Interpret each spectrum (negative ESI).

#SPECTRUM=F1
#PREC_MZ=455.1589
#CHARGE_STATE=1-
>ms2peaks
57.0330:952 [C3H5O-]
59.0124:999 [C2H3O2-]
71.0121:295 [C3H3O2-]
89.0229:131 [C3H5O3-]
99.0441:635 [C5H7O2-]
101.0224:337 [C4H5O3-]
113.0230:128 [C5H5O3-]
125.0227:336 [C6H5O3-]
311.1191:467
353.1258:128
$$$$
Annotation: Ion C21H27O11-, likely [M-H]- of C21H28O11; structure open.

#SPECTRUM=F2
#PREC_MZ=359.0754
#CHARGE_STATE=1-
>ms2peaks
59.0122:797 [C2H3O2-]
71.0125:993 [C3H3O2-]
89.0226:999 [C3H5O3-]
113.0228:327 [C5H5O3-]
125.0234:261 [C6H5O3-]
143.0340:529 [C6H7O4-]
161.0444:195 [C6H9O5-]
179.0558:811 [C6H11O6-]
305.0901:393
359.0731:904 [C12H20ClO10- precursor]
$$$$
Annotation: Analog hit: Palatinose | OCC1OC(OCC2OC(O)(CO)C(O)C2O)C(O)C(O)C1O | [M+Cl]- | delta -18.0106 | -H2O. (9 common, 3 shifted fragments) That gives C12H20ClO10-. The link is tentative.

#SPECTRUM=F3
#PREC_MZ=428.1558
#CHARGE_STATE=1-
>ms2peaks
57.0329:947 [C3H5O-]
59.0123:999 [C2H3O2-]
71.0121:221 [C3H3O2-]
73.0279:113 [C3H5O2-]
89.0229:178 [C3H5O3-]
99.0441:754 [C5H7O2-]
101.0234:267 [C4H5O3-]
113.0232:114 [C5H5O3-]
125.0228:275 [C6H5O3-]
284.1150:141
$$$$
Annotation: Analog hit: Thalictricoside | O=[N+]([O-])CCc1ccc(OC2OC(COC3OCC(O)C(O)C3O)C(O)C(O)C2O)cc1 | [M-H]- | delta -31.9898 | -O2. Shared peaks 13, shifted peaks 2. Ion C19H26NO10-, neutral C19H27NO10. The formula is firmer than the structure.

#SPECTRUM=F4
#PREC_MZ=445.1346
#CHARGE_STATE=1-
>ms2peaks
57.0329:939 [C3H5O-]
59.0123:156 [C2H3O2-]
99.0440:501 [C5H7O2-]
101.0233:225 [C4H5O3-]
123.0070:432
124.0146:789
125.0228:290 [C6H5O3-]
138.0315:212
139.0383:999 [C7H7O3-]
301.0944:181
$$$$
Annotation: Ion C19H25O12-, likely [M-H]- of C19H26O12; structure open. Likely class: Saccharolipids.
Structure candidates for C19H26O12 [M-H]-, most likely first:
  20% COc1cc(OC2OC(COC(=O)CC(C)(O)CC(=O)O)C(O)C(O)C2O)ccc1O
  3% COc1cc(O)ccc1OC1OC(COC(=O)CC(C)(O)CC(=O)O)C(O)C(O)C1O (in silico)
  77% not listed

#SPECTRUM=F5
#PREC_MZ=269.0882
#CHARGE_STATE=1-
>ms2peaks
59.0125:28
71.0123:22
89.0232:999 [C3H5O3-]
$$$$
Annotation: The ion is C9H17O9-.
Structure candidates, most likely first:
  16% [(2S,3S,4R)-2,3,4,5-tetrahydroxypentyl] 2-hydroxypropanoate, CC(O)C(=O)OCC(O)C(O)C(O)CO as [M+HCOO]-
  9% CC(O)C(=O)OC(O)C(O)C(O)C(O)C(O)CO as [M-H]-
  75% not listed

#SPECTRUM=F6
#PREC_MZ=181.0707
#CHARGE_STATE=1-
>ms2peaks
59.0124:729 [C2H3O2-]
71.0122:685 [C3H3O2-]
73.0281:361 [C3H5O2-]
85.0282:118 [C4H5O2-]
89.0231:335 [C3H5O3-]
97.0281:66 [C5H5O2-]
101.0225:393 [C4H5O3-]
113.0232:67 [C5H5O3-]
119.0341:65 [C4H7O4-]
181.0718:999 [C6H13O6- precursor]
$$$$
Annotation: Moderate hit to Mannitol, OCC(O)C(O)C(O)C(O)CO; C6H14O6 as [M-H]-. The formula is firmer than the structure.

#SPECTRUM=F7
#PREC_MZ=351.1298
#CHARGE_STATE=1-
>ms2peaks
57.0330:999 [C3H5O-]
59.0124:659 [C2H3O2-]
71.0122:79 [C3H3O2-]
85.0283:49 [C4H5O2-]
99.0433:550 [C5H7O2-]
101.0226:208 [C4H5O3-]
113.0234:42 [C5H5O3-]
125.0230:147 [C6H5O3-]
207.0854:292 [C8H15O6-]
351.1277:54 [C14H23O10- precursor]
$$$$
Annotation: Ion C14H23O10-, likely [M-H]- of C14H24O10; structure open.
Structure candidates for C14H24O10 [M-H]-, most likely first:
  26% CCOC1OC(COC(=O)CC(C)(O)CC(=O)O)C(O)C(O)C1O
  5% CCOC1OC(CO)C(OC(=O)CC(C)(O)CC(=O)O)C(O)C1O
  69% not listed

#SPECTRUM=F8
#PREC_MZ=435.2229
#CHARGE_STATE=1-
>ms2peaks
59.0124:999 [C2H3O2-]
71.0122:565 [C3H3O2-]
85.0282:89 [C4H5O2-]
89.0231:555 [C3H5O3-]
101.0225:421 [C4H5O3-]
113.0233:192 [C5H5O3-]
119.0341:287 [C4H7O4-]
179.0552:99 [C6H11O6-]
193.1580:219
435.2263:733
$$$$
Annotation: Level 3: related to the [M-H]- ion of Geranyl 6-O-alpha-L-arabinofuranosyl-beta-D-glucopyranoside, CC(C)=CCCC(C)=CCOC1OC(COC2OC(CO)C(O)C2O)C(O)C(O)C1O, with -C (-12.0000 Da). (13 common, 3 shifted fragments) Formula C20H36O10, [M-H]-. The formula is firmer than the structure.

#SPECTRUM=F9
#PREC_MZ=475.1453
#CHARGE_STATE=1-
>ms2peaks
57.0330:999 [C3H5O-]
99.0434:289 [C5H7O2-]
101.0227:192 [C4H5O3-]
139.0029:452
153.0186:599 [C7H5O4-]
154.0254:620
168.0426:320
169.0491:883 [C8H9O4-]
331.1042:284
373.1139:203 [C16H21O10-]
$$$$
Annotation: Ion C20H27O13-, likely [M-H]- of C20H28O13; structure open.

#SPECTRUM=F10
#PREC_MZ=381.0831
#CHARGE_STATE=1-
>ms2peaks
73.0277:97 [C3H5O2-]
97.0284:60 [C5H5O2-]
111.0076:269 [C5H3O3-]
117.0326:84 [C8H5O-]
134.0359:958
143.0336:248 [C6H7O4-]
149.0598:94 [C9H9O2-]
169.0138:178 [C7H5O5-]
178.0261:93
193.0490:999 [C10H9O4-]
$$$$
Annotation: Ion C17H17O10-, likely [M-H]- of C17H18O10; structure open.

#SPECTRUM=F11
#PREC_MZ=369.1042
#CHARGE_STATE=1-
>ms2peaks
59.0121:173 [C2H3O2-]
71.0123:218 [C3H3O2-]
85.0276:182 [C4H5O2-]
89.0224:184 [C3H5O3-]
101.0226:129 [C4H5O3-]
113.0223:143 [C5H5O3-]
143.0332:50 [C6H7O4-]
161.0441:359 [C6H9O5-]
166.0521:60
323.0975:999 [C12H19O10-]
$$$$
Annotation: The ion is C13H21O12-.

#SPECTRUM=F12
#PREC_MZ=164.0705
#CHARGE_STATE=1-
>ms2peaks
65.9971:38
72.0073:393 [C2H2NO2-]
91.0536:22
103.0538:59 [C8H7-]
119.0488:23
147.0435:999 [C9H7O2-]
148.0480:61
164.0710:589 [C9H10NO2- precursor]
$$$$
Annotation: The ion is C9H10NO2-. Likely class: Carboxylic acids and derivatives.

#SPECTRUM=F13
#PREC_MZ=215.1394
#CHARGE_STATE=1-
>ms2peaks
59.0121:247 [C2H3O2-]
71.0122:146 [C3H3O2-]
74.0231:86 [C2H4NO2-]
82.0279:75 [C4H4NO-]
84.0435:148 [C4H6NO-]
89.0224:222 [C3H5O3-]
128.0344:119 [C5H6NO3-]
171.1488:75 [C9H19N2O-]
197.1290:506 [C10H17N2O2-]
215.1392:999 [C10H19N2O3- precursor]
$$$$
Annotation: Ion formula probably C10H19N2O3-.

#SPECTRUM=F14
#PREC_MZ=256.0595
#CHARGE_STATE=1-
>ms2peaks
59.0124:209 [C2H3O2-]
71.0122:45 [C3H3O2-]
88.0387:39
89.0230:77 [C3H5O3-]
100.0389:132 [C4H6NO2-]
101.0224:138 [C4H5O3-]
119.0342:271 [C4H7O4-]
218.1020:29
220.0827:61
256.0609:999
$$$$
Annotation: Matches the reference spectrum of N-acetylglucosamine. Formula C8H15NO6, ion [M+Cl]-, structure CC(=O)NC1C(O)OC(CO)C(O)C1O. Could also be N-Acetyl-D-Mannosamine (CC(=O)NC(C=O)C(O)C(O)C(O)CO). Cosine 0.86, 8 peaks.

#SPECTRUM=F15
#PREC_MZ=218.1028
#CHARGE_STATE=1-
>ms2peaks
71.0486:161 [C4H7O- (piece *C(C)(C)CO)]
88.0388:999 [C3H6NO2-]
99.0434:52 [C5H7O2-]
116.0707:22 [C5H10NO2-]
146.0809:456 [C6H12NO3- (piece *NC(=O)C(O)C(C)(C)CO)]
218.1023:347 [C9H16NO5- precursor]
$$$$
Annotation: [M-H]- of pantothenic acid (C9H17NO5); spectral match. CC(C)(CO)C(O)C(=O)NCCC(=O)O. Class: Organooxygen compounds. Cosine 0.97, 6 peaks.

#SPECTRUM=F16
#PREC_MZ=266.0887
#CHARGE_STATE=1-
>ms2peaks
58.0281:56 [C2H4NO-]
59.0124:912 [C2H3O2-]
69.0307:48
71.0122:122 [C3H3O2-]
72.9914:51 [C2HO3-]
83.0122:57 [C4H3O2-]
89.0230:240 [C3H5O3-]
100.0388:458 [C4H6NO2-]
101.0234:575 [C4H5O3-]
119.0340:999 [C4H7O4-]
$$$$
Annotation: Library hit: N-acetylglucosamine; C8H15NO6; [M+HCOO]-; CC(=O)NC1C(O)OC(CO)C(O)C1O. Could also be N-Acetyl-D-Mannosamine (CC(=O)NC(C=O)C(O)C(O)C(O)CO).

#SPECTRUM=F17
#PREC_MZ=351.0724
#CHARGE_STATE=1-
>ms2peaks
67.0173:28
73.0283:56 [C3H5O2-]
97.0284:40
111.0076:149 [C5H3O3-]
119.0492:745 [C8H7O-]
143.0336:142 [C6H7O4-]
163.0398:999 [C9H7O3-]
169.0138:125 [C7H5O5-]
$$$$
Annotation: Ion C16H15O9-, likely [M-H]- of C16H16O9; structure open. Likely class: Carboxylic acids and derivatives.

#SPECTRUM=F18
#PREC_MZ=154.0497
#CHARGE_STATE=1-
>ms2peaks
68.0127:125 [C3H2NO-]
69.0331:105 [C4H5O-]
70.0284:158 [C3H4NO-]
71.0124:999 [C3H3O2-]
80.0493:282 [C5H6N-]
92.0491:48 [C6H6N-]
108.0444:45 [C6H6NO-]
110.0598:245 [C6H8NO-]
126.0545:61 [C6H8NO2-]
154.0491:110 [C7H8NO3- precursor]
$$$$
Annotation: Ion C7H8NO3-, likely [M-H]- of C7H9NO3; structure open.

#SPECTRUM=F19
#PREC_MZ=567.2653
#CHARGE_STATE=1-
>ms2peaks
59.0124:520 [C2H3O2-]
71.0122:456 [C3H3O2-]
73.0280:184 [C3H5O2-]
89.0230:622 [C3H5O3-]
99.0077:427 [C4H3O3-]
101.0225:225 [C4H5O3-]
131.0330:104 [C5H7O4-]
149.0439:281 [C5H9O5-]
191.0542:112 [C7H11O6-]
567.2629:999 [C25H43O14- precursor]
$$$$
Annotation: Ion C25H43O14-, likely [M-H]- of C25H44O14; structure open.

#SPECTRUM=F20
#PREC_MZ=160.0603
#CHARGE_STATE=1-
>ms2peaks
58.0284:999 [C2H4NO-]
59.0121:98 [C2H3O2-]
71.0124:86 [C3H3O2-]
73.0276:75 [C3H5O2-]
85.0277:110 [C4H5O2-]
114.0550:82 [C5H8NO2-]
118.0490:125 [C4H8NO3-]
131.0334:57 [C5H7O4-]
142.0489:60 [C6H8NO3-]
160.0603:431 [C6H10NO4- precursor]
$$$$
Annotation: The ion is C6H10NO4-.

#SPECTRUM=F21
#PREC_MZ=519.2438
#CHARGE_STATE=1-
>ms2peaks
73.0280:154 [C3H5O2-]
83.0125:138 [C4H3O2-]
85.0283:290 [C4H5O2-]
89.0231:620 [C3H5O3-]
101.0226:999 [C4H5O3-]
113.0233:424 [C5H5O3-]
119.0330:199 [C4H7O4-]
161.0446:141 [C6H9O5-]
166.0546:230
397.1472:93
$$$$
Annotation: Ion formula probably C24H39O12-.

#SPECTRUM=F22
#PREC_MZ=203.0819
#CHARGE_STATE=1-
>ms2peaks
72.0077:268 [C2H2NO2-]
74.0229:341 [C2H4NO2- glycinate]
116.0490:999 [C8H6N- (piece *c1c[nH]c2ccccc12)]
117.0526:54
130.0652:29 [C9H8N- (piece *Cc1c[nH]c2ccccc12)]
142.0645:271 [C10H8N-]
148.0136:27
159.0923:186 [C10H11N2-]
186.0549:41 [C11H8NO2-]
203.0823:840 [C11H11N2O2- precursor]
$$$$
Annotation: Putatively Tryptophan (C11H12N2O2, [M-H]-): NC(Cc1c[nH]c2ccccc12)C(=O)O. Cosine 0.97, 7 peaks.

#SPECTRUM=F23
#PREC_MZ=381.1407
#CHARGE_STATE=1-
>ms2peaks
57.0329:999 [C3H5O-]
59.0124:946 [C2H3O2-]
71.0123:178 [C3H3O2-]
99.0436:700 [C5H7O2-]
101.0229:304 [C4H5O3-]
125.0236:259 [C6H5O3-]
160.0614:111
161.0435:116 [C6H9O5-]
237.0965:359 [C9H17O7-]
279.1082:125 [C11H19O8-]
$$$$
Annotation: Ion C15H25O11-, likely [M-H]- of C15H26O11; structure open. Likely class: Saccharolipids.

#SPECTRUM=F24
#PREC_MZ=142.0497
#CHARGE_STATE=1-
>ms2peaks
58.0282:54 [C2H4NO-]
71.0122:785 [C3H3O2-]
72.0078:70 [C2H2NO2-]
85.0284:130 [C4H5O2-]
87.0074:49 [C3H3O3-]
90.0079:70
100.0388:999 [C4H6NO2-]
101.0427:53
114.0086:73
115.0115:70
$$$$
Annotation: Ion C6H8NO3-, likely [M-H]- of C6H9NO3; structure open.
Structure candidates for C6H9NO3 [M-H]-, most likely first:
  15% 1-acetylazetidine-2-carboxylic acid, CC(=O)N1CCC1C(=O)O
  8% 2-acetamidobut-2-enoic acid, CC=C(NC(C)=O)C(=O)O
  3% 1-acetamidocyclopropane-1-carboxylic acid, CC(=O)NC1(C(=O)O)CC1
  74% not listed

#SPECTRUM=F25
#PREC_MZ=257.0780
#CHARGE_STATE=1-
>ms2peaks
128.0345:999 [C5H6NO3-]
183.9916:23
211.9873:49
$$$$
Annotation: The ion is C10H13N2O6-.

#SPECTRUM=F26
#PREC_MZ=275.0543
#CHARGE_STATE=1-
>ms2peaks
59.0124:865 [C2H3O2-]
71.0123:631 [C3H3O2-]
89.0231:880 [C3H5O3-]
101.0226:414 [C4H5O3-]
113.0234:179 [C5H5O3-]
119.0329:193 [C4H7O4-]
131.0332:208 [C5H7O4-]
149.0440:999 [C5H9O5-]
239.0762:330 [C8H15O8-]
275.0529:207 [C8H16ClO8- precursor]
$$$$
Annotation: Ion formula probably C8H16ClO8-.
Structure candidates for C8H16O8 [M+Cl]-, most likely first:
  30% OCC(O)C(O)C1OC(O)(CO)C(O)C1O
  4% OCC(O)C1OC(O)C(O)(CO)C(O)C1O
  3% glycero-galacto-Octulose, OCC(O)C1OC(O)(CO)C(O)C(O)C1O
  63% not listed

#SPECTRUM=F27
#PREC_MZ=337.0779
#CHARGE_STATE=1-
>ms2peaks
68.9967:34 [C3HO2-]
85.0278:51 [C4H5O2-]
99.0071:43 [C4H3O3-]
113.0225:54 [C5H5O3-]
113.9939:175
115.0025:70 [C4H3O4-]
157.0125:54 [C6H5O5-]
174.0153:172
277.0588:176
337.0749:999 [C12H17O11- precursor]
$$$$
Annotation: C12H18O11, seen as [M-H]-. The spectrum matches ascorbyl glucoside, OCC(O)C1OC(=O)C(OC2OC(CO)C(O)C(O)C2O)=C1O (MSI level 2). Isomers are not excluded.

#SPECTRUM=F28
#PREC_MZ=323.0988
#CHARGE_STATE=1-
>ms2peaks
57.0331:887 [C3H5O-]
59.0121:999 [C2H3O2-]
71.0124:502 [C3H3O2-]
73.0277:249 [C3H5O2-]
89.0225:458 [C3H5O3-]
99.0435:549 [C5H7O2-]
101.0228:476 [C4H5O3-]
161.0444:954 [C6H9O5-]
179.0556:250 [C6H11O6-]
263.0776:230
$$$$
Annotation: The ion is C12H19O10-.

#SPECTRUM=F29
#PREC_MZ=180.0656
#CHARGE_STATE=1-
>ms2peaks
59.0124:50
65.9970:65
71.0122:54
72.0073:282 [C2H2NO2-]
93.0333:212 [C6H5O- (piece *c1ccc(O)cc1)]
119.0489:544 [C8H7O-]
124.9978:49
163.0393:714 [C9H7O3-]
164.0427:44
180.0660:999 [C9H10NO3- precursor]
$$$$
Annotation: C9H11NO3, seen as [M-H]-. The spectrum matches Tyrosine, NC(Cc1ccc(O)cc1)C(=O)O (MSI level 2).

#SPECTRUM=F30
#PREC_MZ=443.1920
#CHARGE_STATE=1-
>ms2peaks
59.0123:360 [C2H3O2-]
71.0121:262 [C3H3O2-]
73.0280:43 [C3H5O2-]
83.0123:34 [C4H3O2-]
85.0281:90 [C4H5O2-]
89.0229:130 [C3H5O3-]
101.0233:174 [C4H5O3-]
113.0231:90 [C5H5O3-]
119.0339:55 [C4H7O4-]
443.1956:999
$$$$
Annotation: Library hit: C1(O)C(O)C(CO)OC(OC2CC3(C)COC(C)(C2)C3(O)C=CC(C)=CC(=O)O)C1O; C21H32O10; [M-H]-. Regioisomers cannot be ruled out by MS2.

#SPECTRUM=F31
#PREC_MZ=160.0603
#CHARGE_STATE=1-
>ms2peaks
58.0284:999 [C2H4NO-]
59.0121:160 [C2H3O2-]
71.0124:134 [C3H3O2-]
73.0277:177 [C3H5O2-]
85.0277:179 [C4H5O2-]
101.0228:87 [C4H5O3-]
114.0540:87 [C5H8NO2-]
118.0491:141 [C4H8NO3-]
131.0336:104 [C5H7O4-]
160.0605:446 [C6H10NO4- precursor]
$$$$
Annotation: The ion is C6H10NO4-.

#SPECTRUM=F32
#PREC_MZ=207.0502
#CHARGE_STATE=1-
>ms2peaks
58.0045:56
59.0125:292 [C2H3O2-]
71.0124:73 [C3H3O2-]
72.9915:45 [C2HO3-]
83.0126:21
89.0225:87 [C3H5O3-]
99.0070:27
117.0182:999 [C4H5O4-]
207.0490:74 [C7H11O7- precursor]
$$$$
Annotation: Ion C7H11O7-, likely [M-H]- of C7H12O7; structure open.
Structure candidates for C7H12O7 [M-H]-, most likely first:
  11% 2,4,5,6,7-pentahydroxy-3-oxoheptanal, O=CC(O)C(=O)C(O)C(O)C(O)CO
  89% not listed

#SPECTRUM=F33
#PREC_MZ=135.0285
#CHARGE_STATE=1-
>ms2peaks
59.0122:142 [C2H3O2-]
65.0132:70
65.9973:80
71.0122:60 [C3H3O2-]
72.9917:204 [C2HO3-]
75.0073:999 [C2H3O3-]
87.0070:796 [C3H3O3-]
89.0226:78 [C3H5O3-]
117.0183:37 [C4H5O4-]
135.0289:732 [C4H7O5- precursor]
$$$$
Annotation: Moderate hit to Threonic acid, O=C(O)C(O)C(O)CO; C4H8O5 as [M-H]-. The formula is firmer than the structure. Compound class: Organooxygen compounds. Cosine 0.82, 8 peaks.

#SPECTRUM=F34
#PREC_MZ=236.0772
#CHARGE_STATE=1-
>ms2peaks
59.0121:70 [C2H3O2-]
71.0124:89 [C3H3O2-]
74.0232:999 [C2H4NO2-]
87.0077:207 [C3H3O3-]
88.0389:140 [C3H6NO2-]
98.0231:90 [C4H4NO2-]
116.0340:821 [C4H6NO3-]
129.0183:115 [C5H5O4-]
146.0443:211 [C5H8NO4-]
236.0789:216
$$$$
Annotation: Ion C8H14NO7-, likely [M-H]- of C8H15NO7; structure open.

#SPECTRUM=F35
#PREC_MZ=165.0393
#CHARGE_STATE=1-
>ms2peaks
55.0173:49 [C3H3O-]
59.0124:67 [C2H3O2-]
72.9913:59 [C2HO3-]
75.0070:999 [C2H3O3-]
79.9560:109
87.0074:108 [C3H3O3-]
105.0181:80 [C3H5O4-]
121.0282:76
129.0180:148 [C5H5O4-]
165.0398:520 [C5H9O6- precursor]
$$$$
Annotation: The ion is C5H9O6-.

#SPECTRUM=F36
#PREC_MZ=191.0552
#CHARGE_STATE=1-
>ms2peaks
59.0122:33 [C2H3O2- acetate or sugar cross-ring ion]
71.0125:16 [C3H3O2-]
85.0277:211 [C4H5O2-]
87.0069:37 [C3H3O3-]
93.0327:58 [C6H5O-]
109.0278:21 [C6H5O2-]
111.0431:22 [C6H7O2-]
127.0386:43 [C6H7O3-]
173.0438:18 [C7H9O5-]
191.0548:999 [C7H11O6- precursor]
$$$$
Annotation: Quinic acid, C7H12O6, [M-H]-, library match (level 2). SMILES O=C(O)C1(O)CC(O)C(O)C(O)C1. (Organic oxygen compounds / Organooxygen compounds).

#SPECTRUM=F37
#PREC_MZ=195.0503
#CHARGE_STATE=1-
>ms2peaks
59.0124:242 [C2H3O2-]
71.0122:132 [C3H3O2-]
72.9914:83 [C2HO3-]
75.0070:999 [C2H3O3-]
87.0074:116 [C3H3O3-]
99.0077:137 [C4H3O3-]
129.0180:364 [C5H5O4-]
159.0278:105 [C6H7O5-]
177.0385:90 [C6H9O6-]
195.0506:898 [C6H11O7- precursor]
$$$$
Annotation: Formula C6H12O7, ion [M-H]-. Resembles Gluconic acid (O=C(O)C(O)C(O)C(O)C(O)CO) but not peak for peak; possibly an isomer. (Organooxygen compounds).

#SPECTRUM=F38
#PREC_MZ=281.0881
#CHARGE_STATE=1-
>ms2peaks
57.0331:104 [C3H5O-]
59.0125:189 [C2H3O2-]
71.0123:629 [C3H3O2-]
85.0276:628 [C4H5O2-]
87.0075:210 [C3H3O3-]
100.0389:437
101.0418:147
113.0234:824 [C5H5O3-]
205.0709:95 [C8H13O6-]
281.0864:999 [C10H17O9- precursor]
$$$$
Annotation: Ion C10H17O9-, likely [M-H]- of C10H18O9; structure open.
